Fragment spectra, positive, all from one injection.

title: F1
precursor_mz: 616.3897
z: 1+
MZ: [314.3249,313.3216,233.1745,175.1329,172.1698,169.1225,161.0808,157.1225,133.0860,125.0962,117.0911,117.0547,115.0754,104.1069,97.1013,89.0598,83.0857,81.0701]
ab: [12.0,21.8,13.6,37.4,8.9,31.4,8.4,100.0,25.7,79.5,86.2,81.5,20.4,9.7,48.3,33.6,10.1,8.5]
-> Likely formula C28H54O13 ([M+NH4]+, ion C28H58NO13+). Likely class: Carboxylic acids and derivatives. RT = 9.0 min.
Peak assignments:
- m/z 81.0701 C6H9+
- m/z 83.0857 C6H11+
- m/z 89.0598 C4H9O2+
- m/z 97.1013 C7H13+
- m/z 115.0754 C6H11O2+
- m/z 117.0547 C5H9O3+
- m/z 117.0911 C6H13O2+
- m/z 125.0962 C8H13O+
- m/z 133.0860 C6H13O3+
- m/z 157.1225 C9H17O2+
- m/z 161.0808 C7H13O4+
- m/z 169.1225 C10H17O2+
- m/z 172.1698 C10H22NO+
- m/z 175.1329 C9H19O3+
- m/z 233.1745 C12H25O4+

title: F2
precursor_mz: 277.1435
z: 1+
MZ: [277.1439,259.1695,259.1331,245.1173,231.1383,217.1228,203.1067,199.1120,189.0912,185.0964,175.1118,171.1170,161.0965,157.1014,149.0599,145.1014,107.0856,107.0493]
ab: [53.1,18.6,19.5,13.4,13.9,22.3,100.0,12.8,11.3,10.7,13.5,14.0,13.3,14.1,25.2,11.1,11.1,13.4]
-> The ion is C16H21O4+. RT = 9.0 min.
Peak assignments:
- m/z 107.0493 C7H7O+
- m/z 107.0856 C8H11+
- m/z 145.1014 C11H13+
- m/z 149.0599 C9H9O2+
- m/z 157.1014 C12H13+
- m/z 161.0965 C11H13O+
- m/z 171.1170 C13H15+
- m/z 175.1118 C12H15O+
- m/z 185.0964 C13H13O+
- m/z 189.0912 C12H13O2+
- m/z 199.1120 C14H15O+
- m/z 203.1067 C13H15O2+
- m/z 217.1228 C14H17O2+
- m/z 231.1383 C15H19O2+
- m/z 245.1173 C15H17O3+
- m/z 259.1331 C16H19O3+
- m/z 277.1439 precursor

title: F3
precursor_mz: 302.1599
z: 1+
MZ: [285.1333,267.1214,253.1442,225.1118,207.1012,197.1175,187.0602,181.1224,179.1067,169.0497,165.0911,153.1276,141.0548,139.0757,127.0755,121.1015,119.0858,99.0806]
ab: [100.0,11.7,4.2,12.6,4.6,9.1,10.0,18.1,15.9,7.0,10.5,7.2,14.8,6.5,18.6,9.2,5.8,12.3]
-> Likely formula C14H20O6 ([M+NH4]+, ion C14H24NO6+). RT = 8.8 min.
Peak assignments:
- m/z 99.0806 C6H11O+
- m/z 119.0858 C9H11+
- m/z 121.1015 C9H13+
- m/z 127.0755 C7H11O2+
- m/z 139.0757 C8H11O2+
- m/z 141.0548 C7H9O3+
- m/z 153.1276 C10H17O+
- m/z 165.0911 C10H13O2+
- m/z 169.0497 C8H9O4+
- m/z 179.1067 C11H15O2+
- m/z 181.1224 C11H17O2+
- m/z 187.0602 C8H11O5+
- m/z 197.1175 C11H17O3+
- m/z 207.1012 C12H15O3+
- m/z 225.1118 C12H17O4+
- m/z 285.1333 C14H21O6+

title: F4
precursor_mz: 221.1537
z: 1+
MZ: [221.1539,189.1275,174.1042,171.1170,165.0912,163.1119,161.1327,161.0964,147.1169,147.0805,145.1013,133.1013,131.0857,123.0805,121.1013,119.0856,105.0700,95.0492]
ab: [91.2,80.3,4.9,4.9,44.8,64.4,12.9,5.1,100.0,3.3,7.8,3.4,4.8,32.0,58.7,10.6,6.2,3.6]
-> The ion is C14H21O2+. RT = 8.8 min.
Peak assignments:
- m/z 105.0700 C8H9+
- m/z 119.0856 C9H11+
- m/z 121.1013 C9H13+
- m/z 123.0805 C8H11O+
- m/z 131.0857 C10H11+
- m/z 145.1013 C11H13+
- m/z 147.1169 C11H15+
- m/z 161.0964 C11H13O+
- m/z 161.1327 C12H17+
- m/z 163.1119 C11H15O+
- m/z 165.0912 C10H13O2+
- m/z 171.1170 C13H15+
- m/z 189.1275 C13H17O+
- m/z 221.1539 precursor

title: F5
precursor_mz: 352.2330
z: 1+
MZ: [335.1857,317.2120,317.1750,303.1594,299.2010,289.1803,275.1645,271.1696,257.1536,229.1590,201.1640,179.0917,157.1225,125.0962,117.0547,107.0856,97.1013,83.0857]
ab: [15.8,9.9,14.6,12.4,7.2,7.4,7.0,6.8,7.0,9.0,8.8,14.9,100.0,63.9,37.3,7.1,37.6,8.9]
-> Likely formula C16H30O7 ([M+NH4]+, ion C16H34NO7+). RT = 8.8 min.
Peak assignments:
- m/z 83.0857 C6H11+
- m/z 97.1013 C7H13+
- m/z 107.0856 C8H11+
- m/z 117.0547 C5H9O3+
- m/z 125.0962 C8H13O+
- m/z 157.1225 C9H17O2+
- m/z 179.0917 C7H15O5+
- m/z 201.1640 C15H21+

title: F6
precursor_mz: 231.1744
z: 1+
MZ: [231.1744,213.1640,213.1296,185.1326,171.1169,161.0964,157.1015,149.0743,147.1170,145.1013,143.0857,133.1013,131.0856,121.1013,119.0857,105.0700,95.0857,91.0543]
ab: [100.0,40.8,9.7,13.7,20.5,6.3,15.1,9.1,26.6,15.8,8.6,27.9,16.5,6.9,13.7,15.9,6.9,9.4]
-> The ion is C16H23O+. RT = 9.1 min.
Peak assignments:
- m/z 91.0543 C7H7+
- m/z 95.0857 C7H11+
- m/z 105.0700 C8H9+
- m/z 119.0857 C9H11+
- m/z 121.1013 C9H13+
- m/z 131.0856 C10H11+
- m/z 133.1013 C10H13+
- m/z 143.0857 C11H11+
- m/z 145.1013 C11H13+
- m/z 147.1170 C11H15+
- m/z 157.1015 C12H13+
- m/z 161.0964 C11H13O+
- m/z 171.1169 C13H15+
- m/z 185.1326 C14H17+
- m/z 213.1640 C16H21+
- m/z 231.1744 precursor

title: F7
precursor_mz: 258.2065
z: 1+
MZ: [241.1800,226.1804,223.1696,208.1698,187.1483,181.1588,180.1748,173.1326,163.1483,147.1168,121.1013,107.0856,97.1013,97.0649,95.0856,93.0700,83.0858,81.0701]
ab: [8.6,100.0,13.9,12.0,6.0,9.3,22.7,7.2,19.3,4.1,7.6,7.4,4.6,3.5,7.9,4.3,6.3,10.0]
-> The ion is C14H28NO3+. RT = 9.0 min.
Peak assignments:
- m/z 81.0701 C6H9+
- m/z 83.0858 C6H11+
- m/z 93.0700 C7H9+
- m/z 95.0856 C7H11+
- m/z 97.1013 C7H13+
- m/z 107.0856 C8H11+
- m/z 121.1013 C9H13+
- m/z 147.1168 C11H15+
- m/z 163.1483 C12H19+
- m/z 173.1326 C13H17+
- m/z 180.1748 C12H22N+
- m/z 181.1588 C12H21O+
- m/z 187.1483 C14H19+
- m/z 208.1698 C13H22NO+
- m/z 223.1696 C14H23O2+
- m/z 226.1804 C13H24NO2+
- m/z 241.1800 C14H25O3+

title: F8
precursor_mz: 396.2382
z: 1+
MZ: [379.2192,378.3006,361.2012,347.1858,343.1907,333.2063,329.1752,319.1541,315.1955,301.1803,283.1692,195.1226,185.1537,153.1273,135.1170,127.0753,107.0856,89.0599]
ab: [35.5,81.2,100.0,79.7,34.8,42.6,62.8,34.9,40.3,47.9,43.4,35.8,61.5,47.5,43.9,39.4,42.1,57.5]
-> Likely formula C21H30O6 ([M+NH4]+, ion C21H34NO6+). RT = 9.0 min.
Peak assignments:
- m/z 107.0856 C8H11+
- m/z 127.0753 C7H11O2+
- m/z 135.1170 C10H15+
- m/z 153.1273 C10H17O+
- m/z 185.1537 C11H21O2+
- m/z 195.1226 C8H19O5+
- m/z 283.1692 C19H23O2+
- m/z 301.1803 C19H25O3+
- m/z 315.1955 C20H27O3+
- m/z 319.1541 C18H23O5+
- m/z 329.1752 C20H25O4+
- m/z 333.2063 C20H29O4+
- m/z 343.1907 C21H27O4+
- m/z 347.1858 C20H27O5+
- m/z 361.2012 C21H29O5+

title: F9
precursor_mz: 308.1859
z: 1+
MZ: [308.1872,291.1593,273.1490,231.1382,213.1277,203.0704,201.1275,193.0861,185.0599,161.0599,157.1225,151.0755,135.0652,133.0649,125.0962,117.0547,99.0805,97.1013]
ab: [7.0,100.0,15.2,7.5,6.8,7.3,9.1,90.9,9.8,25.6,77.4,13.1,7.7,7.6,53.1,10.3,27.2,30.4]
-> Likely formula C17H22O4 ([M+NH4]+, ion C17H26NO4+). RT = 8.8 min.
Peak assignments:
- m/z 97.1013 C7H13+
- m/z 99.0805 C6H11O+
- m/z 117.0547 C5H9O3+
- m/z 125.0962 C8H13O+
- m/z 133.0649 C9H9O+
- m/z 135.0652 C5H11O4+
- m/z 151.0755 C9H11O2+
- m/z 157.1225 C9H17O2+
- m/z 161.0599 C10H9O2+
- m/z 193.0861 C11H13O3+
- m/z 201.1275 C14H17O+
- m/z 213.1277 C15H17O+
- m/z 231.1382 C15H19O2+
- m/z 273.1490 C17H21O3+
- m/z 291.1593 C17H23O4+
- m/z 308.1872 precursor

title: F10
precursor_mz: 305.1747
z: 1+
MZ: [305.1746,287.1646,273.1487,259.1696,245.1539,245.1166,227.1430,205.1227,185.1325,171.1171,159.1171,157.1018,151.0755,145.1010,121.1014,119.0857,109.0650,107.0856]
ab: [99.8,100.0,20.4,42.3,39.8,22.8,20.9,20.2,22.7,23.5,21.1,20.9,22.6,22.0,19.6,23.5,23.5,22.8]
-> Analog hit: parthenolide | C=C1C(=O)OC2C1CCC(C)=CCCC1(C)OC21 | [M+H]+ | delta +56.0262 | +C3H4O. Ion C18H25O4+, neutral C18H24O4. The formula is firmer than the structure. RT = 8.9 min.
Peak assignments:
- m/z 107.0856 C8H11+
- m/z 109.0650 C7H9O+
- m/z 119.0857 C9H11+
- m/z 121.1014 C9H13+
- m/z 145.1010 C11H13+
- m/z 151.0755 C9H11O2+
- m/z 157.1018 C12H13+
- m/z 159.1171 C12H15+
- m/z 171.1171 C13H15+
- m/z 185.1325 C14H17+
- m/z 227.1430 C16H19O+
- m/z 245.1166 C15H17O3+
- m/z 245.1539 C16H21O2+
- m/z 259.1696 C17H23O2+
- m/z 287.1646 C18H23O3+
- m/z 305.1746 precursor

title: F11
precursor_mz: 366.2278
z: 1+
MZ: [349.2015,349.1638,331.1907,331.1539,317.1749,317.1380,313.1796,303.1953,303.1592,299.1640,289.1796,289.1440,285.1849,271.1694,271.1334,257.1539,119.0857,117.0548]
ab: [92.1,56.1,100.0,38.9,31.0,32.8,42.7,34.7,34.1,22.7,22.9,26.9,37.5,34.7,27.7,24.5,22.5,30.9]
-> Likely formula C20H28O5 ([M+NH4]+, ion C20H32NO5+). RT = 8.8 min.
Peak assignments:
- m/z 117.0548 C5H9O3+
- m/z 119.0857 C9H11+
- m/z 257.1539 C17H21O2+
- m/z 271.1334 C17H19O3+
- m/z 271.1694 C18H23O2+
- m/z 285.1849 C19H25O2+
- m/z 289.1440 C17H21O4+
- m/z 289.1796 C18H25O3+
- m/z 299.1640 C19H23O3+
- m/z 303.1592 C18H23O4+
- m/z 303.1953 C19H27O3+
- m/z 313.1796 C20H25O3+
- m/z 317.1749 C19H25O4+
- m/z 331.1907 C20H27O4+
- m/z 349.2015 C20H29O5+

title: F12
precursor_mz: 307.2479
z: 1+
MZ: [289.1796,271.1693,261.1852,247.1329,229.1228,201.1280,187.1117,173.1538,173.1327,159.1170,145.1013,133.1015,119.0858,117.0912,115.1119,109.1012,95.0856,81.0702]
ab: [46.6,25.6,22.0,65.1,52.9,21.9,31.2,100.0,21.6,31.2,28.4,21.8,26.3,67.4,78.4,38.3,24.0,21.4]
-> Likely formula C16H34O5 ([M+H]+, ion C16H35O5+). RT = 9.0 min.
Peak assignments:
- m/z 81.0702 C6H9+
- m/z 95.0856 C7H11+
- m/z 109.1012 C8H13+
- m/z 115.1119 C7H15O+
- m/z 117.0912 C6H13O2+
- m/z 119.0858 C9H11+
- m/z 133.1015 C10H13+
- m/z 145.1013 C11H13+
- m/z 159.1170 C12H15+
- m/z 173.1538 C10H21O2+
Possible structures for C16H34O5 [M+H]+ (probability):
- CCCCOCC(C)OCC(C)OCC(C)OCC(C)O (9%)
- 2-[2-[2-(2-butoxypropoxy)propoxy]propoxy]propan-1-ol, CCCCOC(C)COC(C)COC(C)COC(C)CO (4%)
- not listed (87%)

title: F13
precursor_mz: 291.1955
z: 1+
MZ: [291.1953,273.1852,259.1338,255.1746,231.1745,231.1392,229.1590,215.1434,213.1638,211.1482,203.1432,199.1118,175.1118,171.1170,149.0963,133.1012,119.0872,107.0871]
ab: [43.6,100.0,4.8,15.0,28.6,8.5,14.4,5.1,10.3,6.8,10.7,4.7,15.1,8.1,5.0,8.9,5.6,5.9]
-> Likely formula C18H26O3 ([M+H]+, ion C18H27O3+). RT = 9.0 min.
Peak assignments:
- m/z 133.1012 C10H13+
- m/z 149.0963 C10H13O+
- m/z 171.1170 C13H15+
- m/z 175.1118 C12H15O+
- m/z 203.1432 C14H19O+
- m/z 211.1482 C16H19+
- m/z 213.1638 C16H21+
- m/z 215.1434 C15H19O+
- m/z 229.1590 C16H21O+
- m/z 231.1745 C16H23O+
- m/z 255.1746 C18H23O+
- m/z 273.1852 C18H25O2+
- m/z 291.1953 precursor

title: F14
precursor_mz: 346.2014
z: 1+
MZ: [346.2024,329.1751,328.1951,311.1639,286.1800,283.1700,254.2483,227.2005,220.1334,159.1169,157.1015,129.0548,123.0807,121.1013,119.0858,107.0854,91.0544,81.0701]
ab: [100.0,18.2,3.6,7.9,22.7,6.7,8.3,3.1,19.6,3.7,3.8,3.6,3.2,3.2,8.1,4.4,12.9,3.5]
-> The ion is C20H28NO4+. RT = 8.9 min.
Peak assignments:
- m/z 81.0701 C6H9+
- m/z 91.0544 C7H7+
- m/z 107.0854 C8H11+
- m/z 119.0858 C9H11+
- m/z 121.1013 C9H13+
- m/z 123.0807 C8H11O+
- m/z 129.0548 C6H9O3+
- m/z 157.1015 C12H13+
- m/z 159.1169 C12H15+
- m/z 220.1334 C13H18NO2+
- m/z 283.1700 C19H23O2+
- m/z 286.1800 C18H24NO2+
- m/z 311.1639 C20H23O3+
- m/z 329.1751 C20H25O4+
- m/z 346.2024 precursor

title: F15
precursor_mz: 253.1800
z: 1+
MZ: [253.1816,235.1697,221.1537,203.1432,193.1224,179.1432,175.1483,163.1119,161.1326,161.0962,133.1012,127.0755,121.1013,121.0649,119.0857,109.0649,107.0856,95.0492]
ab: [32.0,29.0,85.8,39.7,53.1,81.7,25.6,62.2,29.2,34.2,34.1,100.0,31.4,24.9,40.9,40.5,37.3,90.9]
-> The ion is C15H25O3+. RT = 8.8 min.
Peak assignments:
- m/z 95.0492 C6H7O+
- m/z 107.0856 C8H11+
- m/z 109.0649 C7H9O+
- m/z 119.0857 C9H11+
- m/z 121.0649 C8H9O+
- m/z 121.1013 C9H13+
- m/z 127.0755 C7H11O2+
- m/z 133.1012 C10H13+
- m/z 161.1326 C12H17+
- m/z 163.1119 C11H15O+
- m/z 175.1483 C13H19+
- m/z 179.1432 C12H19O+
- m/z 193.1224 C12H17O2+
- m/z 203.1432 C14H19O+
- m/z 221.1537 C14H21O2+
- m/z 235.1697 C15H23O2+
- m/z 253.1816 precursor

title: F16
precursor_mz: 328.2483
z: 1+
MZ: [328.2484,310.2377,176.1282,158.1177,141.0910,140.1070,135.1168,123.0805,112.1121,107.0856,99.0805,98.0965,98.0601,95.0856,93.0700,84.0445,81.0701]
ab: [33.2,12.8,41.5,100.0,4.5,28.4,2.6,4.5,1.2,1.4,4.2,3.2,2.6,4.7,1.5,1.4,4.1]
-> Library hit: CC(C)CC1NC(=O)CCCCCCCC(C)OC(=O)CC1O; C18H33NO4; [M+H]+. A positional isomer or stereoisomer could give the same spectrum. RT = 8.8 min.
Peak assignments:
- m/z 107.0856 C8H11+
- m/z 112.1121 C7H14N+
- m/z 123.0805 C8H11O+
- m/z 135.1168 C10H15+
- m/z 140.1070 C8H14NO+
- m/z 158.1177 C8H16NO2+
- m/z 176.1282 C8H18NO3+
- m/z 310.2377 C18H32NO3+
- m/z 328.2484 precursor

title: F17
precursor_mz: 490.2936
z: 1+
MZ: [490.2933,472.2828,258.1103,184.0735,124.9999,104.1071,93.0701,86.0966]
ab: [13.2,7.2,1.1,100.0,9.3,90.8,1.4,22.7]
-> LPC 16:3, C24H44NO7P, [M+H]+; lysophosphatidylcholine by its class-specific fragments. The chain is known only by its carbons and double bonds. RT = 8.9 min.
Peak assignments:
- m/z 86.0966 C5H12N+
- m/z 104.1071 C5H14NO+
- m/z 124.9999 C2H6O4P+
- m/z 184.0735 C5H15NO4P+
- m/z 472.2828 C24H43NO6P+
- m/z 490.2933 precursor

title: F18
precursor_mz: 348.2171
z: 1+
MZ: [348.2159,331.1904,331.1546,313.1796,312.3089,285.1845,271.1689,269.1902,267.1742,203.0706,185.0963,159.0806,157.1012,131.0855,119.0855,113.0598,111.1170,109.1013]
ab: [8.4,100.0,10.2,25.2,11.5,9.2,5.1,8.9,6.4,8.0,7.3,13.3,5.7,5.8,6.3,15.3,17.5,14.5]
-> Likely formula C20H26O4 ([M+NH4]+, ion C20H30NO4+). RT = 8.8 min.
Peak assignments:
- m/z 109.1013 C8H13+
- m/z 111.1170 C8H15+
- m/z 113.0598 C6H9O2+
- m/z 119.0855 C9H11+
- m/z 131.0855 C10H11+
- m/z 157.1012 C12H13+
- m/z 159.0806 C11H11O+
- m/z 185.0963 C13H13O+
- m/z 203.0706 C12H11O3+
- m/z 267.1742 C19H23O+
- m/z 269.1902 C19H25O+
- m/z 271.1689 C18H23O2+
- m/z 285.1845 C19H25O2+
- m/z 313.1796 C20H25O3+
- m/z 331.1904 C20H27O4+
- m/z 348.2159 precursor

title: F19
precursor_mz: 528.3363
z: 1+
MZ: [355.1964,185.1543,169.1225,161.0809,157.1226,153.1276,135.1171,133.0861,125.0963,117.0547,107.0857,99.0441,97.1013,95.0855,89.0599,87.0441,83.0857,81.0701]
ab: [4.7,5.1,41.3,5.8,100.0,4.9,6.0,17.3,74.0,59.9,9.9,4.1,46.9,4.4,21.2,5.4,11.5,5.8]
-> Likely formula C24H46O11 ([M+NH4]+, ion C24H50NO11+). RT = 9.1 min.
Peak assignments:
- m/z 81.0701 C6H9+
- m/z 83.0857 C6H11+
- m/z 87.0441 C4H7O2+
- m/z 89.0599 C4H9O2+
- m/z 95.0855 C7H11+
- m/z 97.1013 C7H13+
- m/z 99.0441 C5H7O2+
- m/z 107.0857 C8H11+
- m/z 117.0547 C5H9O3+
- m/z 125.0963 C8H13O+
- m/z 133.0861 C6H13O3+
- m/z 135.1171 C10H15+
- m/z 153.1276 C10H17O+
- m/z 157.1226 C9H17O2+
- m/z 161.0809 C7H13O4+
- m/z 169.1225 C10H17O2+
- m/z 185.1543 C11H21O2+
- m/z 355.1964 C15H31O9+

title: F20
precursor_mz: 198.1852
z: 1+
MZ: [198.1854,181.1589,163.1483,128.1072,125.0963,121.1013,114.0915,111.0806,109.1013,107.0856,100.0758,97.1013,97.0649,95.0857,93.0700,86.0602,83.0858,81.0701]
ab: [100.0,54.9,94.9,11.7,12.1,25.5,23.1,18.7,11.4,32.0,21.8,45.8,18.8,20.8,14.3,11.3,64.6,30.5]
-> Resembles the [M+H-H2O]+ spectrum of 3-hydroxylauric acid (CCCCCCCCCC(O)CC(=O)O, m/z 199.1693); the precursor differs by +HN -O. That gives C12H24NO+. Most simply O replaced by NH (such as acid to amide), position undetermined. RT = 8.9 min.
Peak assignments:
- m/z 81.0701 C6H9+
- m/z 83.0858 C6H11+
- m/z 86.0602 C4H8NO+
- m/z 93.0700 C7H9+
- m/z 95.0857 C7H11+
- m/z 97.0649 C6H9O+
- m/z 97.1013 C7H13+
- m/z 100.0758 C5H10NO+
- m/z 107.0856 C8H11+
- m/z 109.1013 C8H13+
- m/z 111.0806 C7H11O+
- m/z 114.0915 C6H12NO+
- m/z 121.1013 C9H13+
- m/z 125.0963 C8H13O+
- m/z 128.1072 C7H14NO+
- m/z 163.1483 C12H19+
- m/z 181.1589 C12H21O+
- m/z 198.1854 precursor

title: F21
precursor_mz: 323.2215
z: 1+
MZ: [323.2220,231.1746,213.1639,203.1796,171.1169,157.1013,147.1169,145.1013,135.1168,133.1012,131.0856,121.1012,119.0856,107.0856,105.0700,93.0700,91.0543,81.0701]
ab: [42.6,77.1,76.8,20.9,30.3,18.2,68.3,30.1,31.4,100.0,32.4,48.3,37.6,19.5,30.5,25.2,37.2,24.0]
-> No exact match. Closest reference: Dihydrotestosterone, CC12CCC3C(CCC4CC(=O)CCC43C)C1CCC2O ([M+H]+ 291.2319), shifted by +31.9898 (+O2). Formula C19H30O4, [M+H]+. The link is tentative. RT = 9.1 min.
Peak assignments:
- m/z 81.0701 C6H9+
- m/z 91.0543 C7H7+
- m/z 93.0700 C7H9+
- m/z 105.0700 C8H9+
- m/z 107.0856 C8H11+
- m/z 119.0856 C9H11+
- m/z 121.1012 C9H13+
- m/z 131.0856 C10H11+
- m/z 133.1012 C10H13+
- m/z 135.1168 C10H15+
- m/z 145.1013 C11H13+
- m/z 147.1169 C11H15+
- m/z 157.1013 C12H13+
- m/z 171.1169 C13H15+
- m/z 203.1796 C15H23+
- m/z 213.1639 C16H21+
- m/z 323.2220 precursor

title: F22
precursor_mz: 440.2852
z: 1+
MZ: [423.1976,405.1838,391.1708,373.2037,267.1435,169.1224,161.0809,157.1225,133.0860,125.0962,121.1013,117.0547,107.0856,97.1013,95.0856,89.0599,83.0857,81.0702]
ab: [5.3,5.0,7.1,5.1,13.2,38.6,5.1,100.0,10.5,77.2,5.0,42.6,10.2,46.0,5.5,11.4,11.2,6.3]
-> Likely formula C20H38O9 ([M+NH4]+, ion C20H42NO9+). RT = 9.1 min.
Peak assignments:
- m/z 81.0702 C6H9+
- m/z 83.0857 C6H11+
- m/z 89.0599 C4H9O2+
- m/z 95.0856 C7H11+
- m/z 97.1013 C7H13+
- m/z 107.0856 C8H11+
- m/z 117.0547 C5H9O3+
- m/z 121.1013 C9H13+
- m/z 125.0962 C8H13O+
- m/z 133.0860 C6H13O3+
- m/z 157.1225 C9H17O2+
- m/z 161.0809 C7H13O4+
- m/z 169.1224 C10H17O2+
- m/z 267.1435 C11H23O7+

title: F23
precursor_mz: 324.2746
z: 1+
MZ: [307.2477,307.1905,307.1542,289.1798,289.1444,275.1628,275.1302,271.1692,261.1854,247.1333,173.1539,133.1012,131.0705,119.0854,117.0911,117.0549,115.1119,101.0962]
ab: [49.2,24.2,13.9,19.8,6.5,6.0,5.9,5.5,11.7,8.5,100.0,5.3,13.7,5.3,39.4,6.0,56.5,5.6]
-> Likely formula C16H34O5 ([M+NH4]+, ion C16H38NO5+). Likely class: Organooxygen compounds. RT = 9.0 min.
Peak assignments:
- m/z 101.0962 C6H13O+
- m/z 115.1119 C7H15O+
- m/z 117.0549 C5H9O3+
- m/z 117.0911 C6H13O2+
- m/z 119.0854 C9H11+
- m/z 131.0705 C6H11O3+
- m/z 133.1012 C10H13+
- m/z 173.1539 C10H21O2+
- m/z 307.2477 C16H35O5+
Possible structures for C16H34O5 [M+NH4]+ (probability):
- CCCCOCC(C)OCC(C)OCC(C)OCC(C)O (45%)
- 3-[3-[3-(3-butoxypropoxy)propoxy]propoxy]propan-1-ol, CCCCOCCCOCCCOCCCOCCCO (16%)
- 2-[2-[2-(2-butoxypropoxy)propoxy]propoxy]propan-1-ol, CCCCOC(C)COC(C)COC(C)COC(C)CO (4%)
- not listed (35%)

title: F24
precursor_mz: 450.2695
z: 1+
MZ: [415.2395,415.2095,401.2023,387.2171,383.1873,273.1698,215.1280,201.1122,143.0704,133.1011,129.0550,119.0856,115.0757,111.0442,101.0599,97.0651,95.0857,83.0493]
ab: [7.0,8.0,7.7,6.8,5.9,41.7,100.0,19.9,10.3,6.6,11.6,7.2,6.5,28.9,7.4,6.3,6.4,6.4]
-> Likely formula C21H36O9 ([M+NH4]+, ion C21H40NO9+). RT = 9.1 min.
Peak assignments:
- m/z 83.0493 C5H7O+
- m/z 95.0857 C7H11+
- m/z 97.0651 C6H9O+
- m/z 101.0599 C5H9O2+
- m/z 111.0442 C6H7O2+
- m/z 115.0757 C6H11O2+
- m/z 119.0856 C9H11+
- m/z 129.0550 C6H9O3+
- m/z 133.1011 C10H13+
- m/z 143.0704 C7H11O3+
- m/z 201.1122 C10H17O4+
- m/z 215.1280 C11H19O4+
- m/z 273.1698 C14H25O5+

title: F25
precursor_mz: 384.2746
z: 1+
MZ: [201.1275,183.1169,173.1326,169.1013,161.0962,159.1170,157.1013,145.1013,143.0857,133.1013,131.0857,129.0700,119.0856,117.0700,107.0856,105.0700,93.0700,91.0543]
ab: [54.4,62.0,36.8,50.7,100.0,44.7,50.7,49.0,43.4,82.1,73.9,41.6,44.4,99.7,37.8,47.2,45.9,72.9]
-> The ion is C21H38NO5+. RT = 8.8 min.
Peak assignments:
- m/z 91.0543 C7H7+
- m/z 93.0700 C7H9+
- m/z 105.0700 C8H9+
- m/z 107.0856 C8H11+
- m/z 117.0700 C9H9+
- m/z 119.0856 C9H11+
- m/z 129.0700 C10H9+
- m/z 131.0857 C10H11+
- m/z 133.1013 C10H13+
- m/z 143.0857 C11H11+
- m/z 145.1013 C11H13+
- m/z 157.1013 C12H13+
- m/z 159.1170 C12H15+
- m/z 161.0962 C11H13O+
- m/z 169.1013 C13H13+
- m/z 173.1326 C13H17+
- m/z 183.1169 C14H15+
- m/z 201.1275 C14H17O+

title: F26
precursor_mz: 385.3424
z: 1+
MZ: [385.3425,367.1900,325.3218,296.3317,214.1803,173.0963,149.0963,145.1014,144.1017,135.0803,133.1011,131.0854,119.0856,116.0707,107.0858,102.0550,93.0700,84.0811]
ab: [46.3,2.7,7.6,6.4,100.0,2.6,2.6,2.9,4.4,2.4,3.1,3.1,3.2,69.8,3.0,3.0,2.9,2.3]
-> Likely formula C22H44N2O3 ([M+H]+, ion C22H45N2O3+). RT = 9.1 min.
Peak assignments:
- m/z 116.0707 C5H10NO2+
- m/z 144.1017 C7H14NO2+
- m/z 214.1803 C12H24NO2+
- m/z 296.3317 C20H42N+
- m/z 325.3218 C20H41N2O+
- m/z 385.3425 precursor

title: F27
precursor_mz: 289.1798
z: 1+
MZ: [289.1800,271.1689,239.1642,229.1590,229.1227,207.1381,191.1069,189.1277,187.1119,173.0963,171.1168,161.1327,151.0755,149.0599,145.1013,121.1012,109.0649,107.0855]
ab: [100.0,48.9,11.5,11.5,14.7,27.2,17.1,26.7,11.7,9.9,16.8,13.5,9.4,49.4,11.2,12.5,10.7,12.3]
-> The ion is C18H25O3+. RT = 8.9 min.
Peak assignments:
- m/z 107.0855 C8H11+
- m/z 109.0649 C7H9O+
- m/z 121.1012 C9H13+
- m/z 145.1013 C11H13+
- m/z 149.0599 C9H9O2+
- m/z 151.0755 C9H11O2+
- m/z 161.1327 C12H17+
- m/z 171.1168 C13H15+
- m/z 173.0963 C12H13O+
- m/z 187.1119 C13H15O+
- m/z 189.1277 C13H17O+
- m/z 191.1069 C12H15O2+
- m/z 207.1381 C13H19O2+
- m/z 229.1227 C15H17O2+
- m/z 229.1590 C16H21O+
- m/z 239.1642 C14H23O3+
- m/z 271.1689 C18H23O2+
- m/z 289.1800 precursor

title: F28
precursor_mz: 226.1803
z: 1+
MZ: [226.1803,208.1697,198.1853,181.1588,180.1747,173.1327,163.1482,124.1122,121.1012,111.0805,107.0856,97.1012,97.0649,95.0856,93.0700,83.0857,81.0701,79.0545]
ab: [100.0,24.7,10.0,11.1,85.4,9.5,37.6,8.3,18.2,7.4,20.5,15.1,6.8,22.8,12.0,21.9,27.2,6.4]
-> Level 3: related to the [M+H-H2O]+ ion of Brassylic acid, O=C(O)CCCCCCCCCCCC(=O)O, with +HN -O (-0.9840 Da). Ion formula C13H24NO2+. Probably O replaced by NH (such as acid to amide); the site is not known. The scaffold is a hypothesis. RT = 8.9 min.
Peak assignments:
- m/z 79.0545 C6H7+
- m/z 81.0701 C6H9+
- m/z 83.0857 C6H11+
- m/z 93.0700 C7H9+
- m/z 95.0856 C7H11+
- m/z 97.0649 C6H9O+
- m/z 97.1012 C7H13+
- m/z 107.0856 C8H11+
- m/z 111.0805 C7H11O+
- m/z 121.1012 C9H13+
- m/z 124.1122 C8H14N+
- m/z 163.1482 C12H19+
- m/z 173.1327 C13H17+
- m/z 180.1747 C12H22N+
- m/z 181.1588 C12H21O+
- m/z 208.1697 C13H22NO+
- m/z 226.1803 precursor

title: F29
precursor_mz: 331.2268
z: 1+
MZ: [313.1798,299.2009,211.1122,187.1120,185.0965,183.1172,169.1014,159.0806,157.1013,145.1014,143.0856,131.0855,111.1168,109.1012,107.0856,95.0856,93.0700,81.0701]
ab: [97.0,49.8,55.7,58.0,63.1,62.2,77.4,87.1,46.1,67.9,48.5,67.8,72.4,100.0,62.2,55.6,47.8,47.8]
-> The ion is C21H31O3+. RT = 8.8 min.
Peak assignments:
- m/z 81.0701 C6H9+
- m/z 93.0700 C7H9+
- m/z 95.0856 C7H11+
- m/z 107.0856 C8H11+
- m/z 109.1012 C8H13+
- m/z 111.1168 C8H15+
- m/z 131.0855 C10H11+
- m/z 143.0856 C11H11+
- m/z 145.1014 C11H13+
- m/z 157.1013 C12H13+
- m/z 159.0806 C11H11O+
- m/z 169.1014 C13H13+
- m/z 183.1172 C14H15+
- m/z 185.0965 C13H13O+
- m/z 187.1120 C13H15O+
- m/z 299.2009 C20H27O2+

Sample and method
Source given for the study: Ocean Environmental Samples
MS platform: Q Exactive
Method: Q Exactive
Title: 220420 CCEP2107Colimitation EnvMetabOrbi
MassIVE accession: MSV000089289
